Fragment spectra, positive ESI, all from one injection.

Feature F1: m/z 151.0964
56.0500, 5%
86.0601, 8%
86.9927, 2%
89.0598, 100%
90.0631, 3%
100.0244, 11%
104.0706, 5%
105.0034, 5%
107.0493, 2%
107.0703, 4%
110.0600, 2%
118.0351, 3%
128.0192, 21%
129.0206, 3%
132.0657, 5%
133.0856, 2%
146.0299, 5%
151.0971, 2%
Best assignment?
Likely formula C6H14O4 ([M+H]+, ion C6H15O4+). Estimated probability 0.95. Observed at 0.8 min.
Assigned peaks: m/z 151.0971 C6H15O4+ (precursor) | m/z 107.0703 C4H11O3+ (loss of C2H4O) | m/z 89.0598 C4H9O2+ (loss of C2H6O2)
Structure candidates for C6H14O4 [M+H]+, most likely first: 0.55 Triethylene glycol, OCCOCCOCCO | 0.45 other

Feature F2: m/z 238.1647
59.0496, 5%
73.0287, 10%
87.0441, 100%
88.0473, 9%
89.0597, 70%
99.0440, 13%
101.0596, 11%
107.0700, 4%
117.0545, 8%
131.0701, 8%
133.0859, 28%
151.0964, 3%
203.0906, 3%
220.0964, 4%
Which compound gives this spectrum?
Ion formula C10H24NO5+; adduct and structure open. Estimated probability 0.99. Observed at 0.9 min.
Assigned peaks: m/z 117.0545 C5H9O3+ | m/z 101.0596 C5H9O2+ | m/z 99.0440 C5H7O2+ | m/z 89.0597 C4H9O2+ | m/z 87.0441 C4H7O2+ | m/z 73.0287 C3H5O2+ | m/z 59.0496 C3H7O+
Structure candidates, most likely first: 0.18 15-Crown-5, C1COCCOCCOCCOCCO1 as [M+NH4]+ | 0.17 2-[2-[2-(2-ethenoxyethoxy)ethoxy]ethoxy]ethanol, C=COCCOCCOCCOCCO as [M+NH4]+ | 0.10 2-[2-[2-[2-(2-aminoethoxy)ethoxy]ethoxy]ethoxy]ethanol, NCCOCCOCCOCCOCCO as [M+H]+ | 0.55 other

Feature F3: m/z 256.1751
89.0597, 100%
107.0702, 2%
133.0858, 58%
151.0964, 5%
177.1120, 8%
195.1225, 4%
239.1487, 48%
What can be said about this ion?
Best structure, with high confidence: pentaethylene glycol, OCCOCCOCCOCCOCCO (C10H22O6, [M+NH4]+). Likely class: Organooxygen compounds. Estimated probability 0.91. Observed at 0.9 min.
Assigned peaks: m/z 239.1487 C10H23O6+ (loss of NH3) | m/z 177.1120 C8H17O4+ from *CCOCCOCCOCCO | m/z 151.0964 C6H15O4+ from *OCCOCCOCCO | m/z 89.0597 C4H9O2+ from *CCOCCO
Structure candidates for C10H22O6 [M+NH4]+, most likely first: 0.91 pentaethylene glycol, OCCOCCOCCOCCOCCO | 0.09 other

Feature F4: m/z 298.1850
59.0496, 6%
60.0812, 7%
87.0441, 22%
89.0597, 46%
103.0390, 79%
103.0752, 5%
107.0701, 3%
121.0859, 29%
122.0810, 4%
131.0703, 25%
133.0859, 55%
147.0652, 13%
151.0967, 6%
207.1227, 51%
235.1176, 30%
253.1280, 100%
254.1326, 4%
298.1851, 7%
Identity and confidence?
Likely formula C12H24O7 ([M+NH4]+, ion C12H28NO7+). Estimated probability 0.97. Observed at 1.0 min.
Assigned peaks: m/z 298.1851 C12H28NO7+ (precursor) | m/z 253.1280 C10H21O7+ (loss of C2H7N) | m/z 235.1176 C10H19O6+ (loss of C2H9NO) | m/z 207.1227 C9H19O5+ (loss of C3H9NO2) | m/z 151.0967 C6H15O4+ | m/z 147.0652 C6H11O4+ | m/z 131.0703 C6H11O3+ | m/z 121.0859 C5H13O3+ | m/z 103.0752 C5H11O2+ | m/z 103.0390 C4H7O3+ | m/z 89.0597 C4H9O2+ | m/z 87.0441 C4H7O2+ | m/z 59.0496 C3H7O+
Structure candidates for C12H24O7 [M+NH4]+, most likely first: 0.48 CCOC(=O)COCCOCCOCCOCCO | 0.52 other

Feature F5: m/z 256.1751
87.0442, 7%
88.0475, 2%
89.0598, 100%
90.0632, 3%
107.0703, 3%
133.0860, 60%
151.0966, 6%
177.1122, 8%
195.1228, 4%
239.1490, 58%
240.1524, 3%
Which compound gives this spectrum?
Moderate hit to pentaethylene glycol, OCCOCCOCCOCCOCCO; C10H22O6 as [M+NH4]+. The formula is firmer than the structure. Observed at 1.1 min.
Assigned peaks: m/z 177.1122 C8H17O4+ (loss of C2H9NO2) | m/z 89.0598 C4H9O2+ | m/z 87.0442 C4H7O2+

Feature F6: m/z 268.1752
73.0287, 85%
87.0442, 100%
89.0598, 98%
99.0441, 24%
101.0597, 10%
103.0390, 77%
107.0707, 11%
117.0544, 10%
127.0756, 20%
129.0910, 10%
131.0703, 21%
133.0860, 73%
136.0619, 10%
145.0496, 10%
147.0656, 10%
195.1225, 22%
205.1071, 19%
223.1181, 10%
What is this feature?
Likely formula C11H22O6 ([M+NH4]+, ion C11H26NO6+). Estimated probability 0.93. Observed at 1.2 min.
Assigned peaks: m/z 223.1181 C9H19O6+ (loss of C2H7N) | m/z 205.1071 C9H17O5+ (loss of C2H9NO) | m/z 195.1225 C8H19O5+ (loss of C3H7NO) | m/z 147.0656 C6H11O4+ | m/z 145.0496 C6H9O4+ | m/z 131.0703 C6H11O3+ | m/z 129.0910 C7H13O2+ | m/z 127.0756 C7H11O2+ | m/z 117.0544 C5H9O3+ | m/z 107.0707 C4H11O3+ | m/z 103.0390 C4H7O3+ | m/z 101.0597 C5H9O2+ | m/z 99.0441 C5H7O2+ | m/z 89.0598 C4H9O2+ | m/z 87.0442 C4H7O2+ | m/z 73.0287 C3H5O2+

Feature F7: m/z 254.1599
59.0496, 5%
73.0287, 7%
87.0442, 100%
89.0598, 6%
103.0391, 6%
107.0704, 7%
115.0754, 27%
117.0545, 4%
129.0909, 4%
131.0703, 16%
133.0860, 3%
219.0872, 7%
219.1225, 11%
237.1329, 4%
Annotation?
Likely formula C10H20O6 ([M+NH4]+, ion C10H24NO6+). Estimated probability 0.95. Observed at 1.2 min.
Assigned peaks: m/z 219.1225 C10H19O5+ (loss of H2O + NH3) | m/z 131.0703 C6H11O3+ | m/z 129.0909 C7H13O2+ | m/z 117.0545 C5H9O3+ | m/z 115.0754 C6H11O2+ | m/z 107.0704 C4H11O3+ | m/z 103.0391 C4H7O3+ | m/z 89.0598 C4H9O2+ | m/z 87.0442 C4H7O2+ | m/z 73.0287 C3H5O2+ | m/z 59.0496 C3H7O+
Structure candidates for C10H20O6 [M+NH4]+, most likely first: 0.05 1,4,7,10,13-pentaoxacyclopentadecan-2-ol, OC1COCCOCCOCCOCCO1 | 0.03 methyl 3-[2-[2-(2-hydroxyethoxy)ethoxy]ethoxy]propanoate, COC(=O)CCOCCOCCOCCO | 0.03 2-[2-[2-(2-hydroxyethoxy)ethoxy]ethoxy]ethyl acetate, CC(=O)OCCOCCOCCOCCO (in silico) | 0.89 other

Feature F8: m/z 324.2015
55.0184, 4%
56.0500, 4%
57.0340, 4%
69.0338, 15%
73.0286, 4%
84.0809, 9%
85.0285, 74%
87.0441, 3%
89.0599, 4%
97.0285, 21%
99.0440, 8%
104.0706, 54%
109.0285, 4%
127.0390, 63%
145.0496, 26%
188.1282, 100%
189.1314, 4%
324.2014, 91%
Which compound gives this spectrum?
Ion formula C14H30NO7+; adduct and structure open. Estimated probability 1.00. Observed at 1.2 min.
Assigned peaks: m/z 324.2014 C14H30NO7+ (precursor) | m/z 188.1282 C9H18NO3+ | m/z 145.0496 C6H9O4+ | m/z 127.0390 C6H7O3+ | m/z 99.0440 C5H7O2+ | m/z 97.0285 C5H5O2+ | m/z 85.0285 C4H5O2+ | m/z 69.0338 C4H5O+ | m/z 57.0340 C3H5O+ | m/z 55.0184 C3H3O+

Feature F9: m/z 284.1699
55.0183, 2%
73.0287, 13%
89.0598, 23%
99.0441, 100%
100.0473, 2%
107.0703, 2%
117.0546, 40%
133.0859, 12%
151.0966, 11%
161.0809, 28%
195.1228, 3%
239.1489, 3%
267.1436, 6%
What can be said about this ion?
Likely formula C11H22O7 ([M+NH4]+, ion C11H26NO7+). Estimated probability 0.97. Observed at 1.4 min.
Assigned peaks: m/z 267.1436 C11H23O7+ (loss of NH3) | m/z 151.0966 C6H15O4+ | m/z 117.0546 C5H9O3+ | m/z 99.0441 C5H7O2+ | m/z 89.0598 C4H9O2+ | m/z 73.0287 C3H5O2+
Structure candidates for C11H22O7 [M+NH4]+, most likely first: 0.10 O=C(O)CCOCCOCCOCCOCCO (in silico) | 0.05 O=C(CCOCCOCCOCCO)OCCO (in silico) | 0.85 other

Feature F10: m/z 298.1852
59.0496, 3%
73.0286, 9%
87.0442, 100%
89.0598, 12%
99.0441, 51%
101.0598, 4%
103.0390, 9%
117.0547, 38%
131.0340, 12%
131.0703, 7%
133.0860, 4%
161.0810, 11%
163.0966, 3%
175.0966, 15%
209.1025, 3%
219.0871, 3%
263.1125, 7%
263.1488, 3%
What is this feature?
Likely formula C12H24O7 ([M+NH4]+, ion C12H28NO7+). Estimated probability 0.92. Observed at 1.4 min.
Assigned peaks: m/z 161.0810 C7H13O4+ | m/z 131.0703 C6H11O3+ | m/z 131.0340 C5H7O4+ | m/z 117.0547 C5H9O3+ | m/z 103.0390 C4H7O3+ | m/z 99.0441 C5H7O2+ | m/z 89.0598 C4H9O2+ | m/z 87.0442 C4H7O2+ | m/z 73.0286 C3H5O2+
Structure candidates for C12H24O7 [M+NH4]+, most likely first: 0.30 COC(=O)CCOCCOCCOCCOCCO | 0.03 COCCOC(=O)CCOCCOCCOCCO (in silico) | 0.67 other

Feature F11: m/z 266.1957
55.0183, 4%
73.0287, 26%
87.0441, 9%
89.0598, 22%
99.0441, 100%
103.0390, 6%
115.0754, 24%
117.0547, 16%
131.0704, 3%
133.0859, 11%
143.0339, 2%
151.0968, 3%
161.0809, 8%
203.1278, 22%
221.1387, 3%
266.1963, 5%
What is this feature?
Tentative composition C12H28NO5+. Estimated probability 0.69. Observed at 1.5 min.
Assigned peaks: m/z 266.1963 C12H28NO5+ (precursor) | m/z 203.1278 C10H19O4+ (loss of C2H9NO) | m/z 117.0547 C5H9O3+ | m/z 115.0754 C6H11O2+ | m/z 103.0390 C4H7O3+ | m/z 99.0441 C5H7O2+ | m/z 89.0598 C4H9O2+ | m/z 87.0441 C4H7O2+ | m/z 73.0287 C3H5O2+ | m/z 55.0183 C3H3O+

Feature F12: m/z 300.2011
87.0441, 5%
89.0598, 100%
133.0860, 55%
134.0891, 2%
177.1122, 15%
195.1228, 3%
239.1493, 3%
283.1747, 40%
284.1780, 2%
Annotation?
Best structure, with high confidence: Hexaethylene glycol, OCCOCCOCCOCCOCCOCCO (C12H26O7, [M+NH4]+). Estimated probability 0.95. Observed at 1.6 min.
Assigned peaks: m/z 283.1747 C12H27O7+ (loss of NH3) | m/z 89.0598 C4H9O2+ from *CCOCCO | m/z 87.0441 C4H7O2+
Structure candidates for C12H26O7 [M+NH4]+, most likely first: 0.95 Hexaethylene glycol, OCCOCCOCCOCCOCCOCCO | 0.05 other

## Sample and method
Source given for the study: environmental samples
Acquired on: Q Exactive
Preparation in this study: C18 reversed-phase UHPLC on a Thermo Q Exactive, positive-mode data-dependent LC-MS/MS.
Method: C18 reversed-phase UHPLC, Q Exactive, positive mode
Title: EMP 500 Metabolomics
Tags: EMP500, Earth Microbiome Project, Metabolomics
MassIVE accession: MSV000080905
